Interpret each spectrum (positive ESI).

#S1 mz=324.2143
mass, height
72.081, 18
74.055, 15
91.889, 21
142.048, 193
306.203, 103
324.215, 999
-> The ion is C16H31NNaO4+. Eluted at 11.3 min.
Structure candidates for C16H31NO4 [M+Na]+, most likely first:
  Thr-C12:0, CCCCCCCCCCCC(=O)NC(C(=O)O)C(C)O, p=0.24
  dodecanoylhomoserine, CCCCCCCCCCCC(=O)NC(CCO)C(=O)O (in silico), p=0.10
  2-[dodecanoyl(2-hydroxyethyl)amino]acetic acid, CCCCCCCCCCCC(=O)N(CCO)CC(=O)O, p=0.03
  not listed, p=0.63
Annotated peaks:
  72.081 C4H10N+
  142.048 C4H9NNaO3+ (C12H22O lost)
  306.203 C16H29NNaO3+ (H2O lost)
  324.215 C16H31NNaO4+ (precursor)

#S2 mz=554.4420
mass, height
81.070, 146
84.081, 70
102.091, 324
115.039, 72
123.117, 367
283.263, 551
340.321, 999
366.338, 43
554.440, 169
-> The ion is C32H60NO6+. Class: Fatty Acyls. Eluted at 11.6 min.
Annotated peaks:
  81.070 C6H9+
  84.081 C5H10N+
  102.091 C5H12NO+
  115.039 C5H7O3+
  123.117 C9H15+
  283.263 C18H35O2+
  340.321 C21H42NO2+
  366.338 C23H44NO2+ (C9H16O4 lost)
  554.440 C32H60NO6+ (precursor)

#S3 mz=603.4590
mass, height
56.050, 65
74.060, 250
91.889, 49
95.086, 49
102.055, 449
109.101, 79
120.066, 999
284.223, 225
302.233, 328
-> The ion is C32H63N2O8+. Class: Carboxylic acids and derivatives. Eluted at 11.3 min.
Structure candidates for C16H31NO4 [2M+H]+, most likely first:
  Thr-C12:0, CCCCCCCCCCCC(=O)NC(C(=O)O)C(C)O, p=0.30
  not listed, p=0.70
Annotated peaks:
  56.050 C3H6N+
  74.060 C3H8NO+
  95.086 C7H11+
  102.055 C4H8NO2+
  109.101 C8H13+
  120.066 C4H10NO3+
  284.223 C16H30NO3+
  302.233 C16H32NO4+

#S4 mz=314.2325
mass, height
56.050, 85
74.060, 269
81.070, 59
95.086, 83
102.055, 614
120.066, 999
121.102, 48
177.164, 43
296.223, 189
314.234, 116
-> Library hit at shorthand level: FA 13:1 amide of threonine | C17H31NO4 | [M+H]+. Class: N-acyl amide. Eluted at 11.3 min.
Annotated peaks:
  56.050 C3H6N+
  74.060 C3H8NO+
  81.070 C6H9+
  95.086 C7H11+
  102.055 C4H8NO2+
  120.066 C4H10NO3+ (C13H22O lost)
  121.102 C9H13+ (C8H19NO4 lost)
  177.164 C13H21+ (C4H11NO4 lost)
  296.223 C17H30NO3+ (H2O lost)
  314.234 C17H32NO4+ (precursor)

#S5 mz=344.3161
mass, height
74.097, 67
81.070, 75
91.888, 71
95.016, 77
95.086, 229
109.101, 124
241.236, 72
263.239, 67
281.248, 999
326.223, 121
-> Ion C20H42NO3+, likely [M+NH4]+ of C20H38O3; structure open. Class: Fatty Acyls. Eluted at 11.5 min.
Annotated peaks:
  81.070 C6H9+
  95.086 C7H11+
  109.101 C8H13+
  281.248 C18H33O2+ (C2H9NO lost)

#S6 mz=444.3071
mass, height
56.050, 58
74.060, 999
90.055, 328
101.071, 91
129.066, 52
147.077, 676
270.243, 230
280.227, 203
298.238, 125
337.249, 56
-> Ion C22H42N3O6+, likely [M+H]+ of C22H41N3O6; structure open. Class: Carboxylic acids and derivatives. Eluted at 11.2 min.
Annotated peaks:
  56.050 C3H6N+
  74.060 C3H8NO+
  90.055 C3H8NO2+
  101.071 C4H9N2O+
  129.066 C5H9N2O2+
  147.077 C5H11N2O3+
  270.243 C16H32NO2+ (C6H10N2O4 lost)
  280.227 C17H30NO2+ (C5H12N2O4 lost)
  298.238 C17H32NO3+ (C5H10N2O3 lost)
  337.249 C19H33N2O3+ (C3H9NO3 lost)

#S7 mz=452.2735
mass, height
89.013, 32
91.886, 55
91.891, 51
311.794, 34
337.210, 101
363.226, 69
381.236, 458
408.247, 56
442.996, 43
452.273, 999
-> Ion C21H39N3NaO6+, likely [M+Na]+ of C21H39N3O6; structure open. Eluted at 11.0 min.
Annotated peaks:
  337.210 C16H30N2NaO4+ (C5H9NO2 lost)
  363.226 C18H32N2NaO4+ (C3H7NO2 lost)
  381.236 C18H34N2NaO5+ (C3H5NO lost)
  408.247 C19H35N3NaO5+ (C2H4O lost)
  452.273 C21H39N3NaO6+ (precursor)

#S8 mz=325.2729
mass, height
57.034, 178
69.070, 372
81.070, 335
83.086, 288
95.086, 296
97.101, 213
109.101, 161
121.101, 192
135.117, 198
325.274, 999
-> Ion C20H37O3+, likely [M+H-H2O]+ of C20H38O4; structure open. Class: Glycerolipids. Eluted at 11.4 min.
Annotated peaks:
  57.034 C3H5O+
  69.070 C5H9+
  81.070 C6H9+
  83.086 C6H11+
  95.086 C7H11+
  97.101 C7H13+
  109.101 C8H13+
  121.101 C9H13+
  135.117 C10H15+ (C10H22O3 lost)
  325.274 C20H37O3+ (precursor)

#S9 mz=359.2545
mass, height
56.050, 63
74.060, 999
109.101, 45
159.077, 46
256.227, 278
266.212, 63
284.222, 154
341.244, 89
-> Ion C18H35N2O5+, likely [M+H]+ of C18H34N2O5; structure open. Class: Carboxylic acids and derivatives. Eluted at 11.0 min.
Annotated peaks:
  56.050 C3H6N+
  74.060 C3H8NO+
  109.101 C8H13+
  159.077 C6H11N2O3+
  256.227 C15H30NO2+ (C3H5NO3 lost)
  266.212 C16H28NO2+ (C2H7NO3 lost)
  284.222 C16H30NO3+ (C2H5NO2 lost)
  341.244 C18H33N2O4+ (H2O lost)

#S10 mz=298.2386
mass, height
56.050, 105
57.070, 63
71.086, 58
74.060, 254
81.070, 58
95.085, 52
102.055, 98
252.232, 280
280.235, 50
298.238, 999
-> The ion is C17H32NO3+. Class: Carboxylic acids and derivatives. Eluted at 11.7 min.
Annotated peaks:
  56.050 C3H6N+
  57.070 C4H9+
  71.086 C5H11+
  74.060 C3H8NO+
  81.070 C6H9+
  95.085 C7H11+
  102.055 C4H8NO2+ (C13H24O lost)
  252.232 C16H30NO+ (CH2O2 lost)
  298.238 C17H32NO3+ (precursor)

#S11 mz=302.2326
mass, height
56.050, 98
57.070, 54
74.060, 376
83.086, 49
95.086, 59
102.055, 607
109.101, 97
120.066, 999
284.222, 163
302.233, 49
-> The ion is C16H32NO4+. Class: Carboxylic acids and derivatives. Eluted at 11.3 min.
Annotated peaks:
  56.050 C3H6N+
  57.070 C4H9+
  74.060 C3H8NO+
  83.086 C6H11+
  95.086 C7H11+
  102.055 C4H8NO2+
  109.101 C8H13+ (C8H19NO4 lost)
  120.066 C4H10NO3+ (C12H22O lost)
  284.222 C16H30NO3+ (H2O lost)
  302.233 C16H32NO4+ (precursor)

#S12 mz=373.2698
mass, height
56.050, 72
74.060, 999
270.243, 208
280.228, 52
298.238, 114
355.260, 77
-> Ion C19H37N2O5+, likely [M+H]+ of C19H36N2O5; structure open. Class: Carboxylic acids and derivatives. Eluted at 11.4 min.
Annotated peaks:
  56.050 C3H6N+
  74.060 C3H8NO+
  270.243 C16H32NO2+ (C3H5NO3 lost)
  280.228 C17H30NO2+ (C2H7NO3 lost)
  298.238 C17H32NO3+ (C2H5NO2 lost)
  355.260 C19H35N2O4+ (H2O lost)

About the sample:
Source given for the study: 818|Bacteroides thetaiotaomicron
Mass spectrometer: Q Exactive
Medium: PSB
Treatment: Fries extract
Extract: C18 SPE, methanol-water (1:1)
Time: 72 h
Method: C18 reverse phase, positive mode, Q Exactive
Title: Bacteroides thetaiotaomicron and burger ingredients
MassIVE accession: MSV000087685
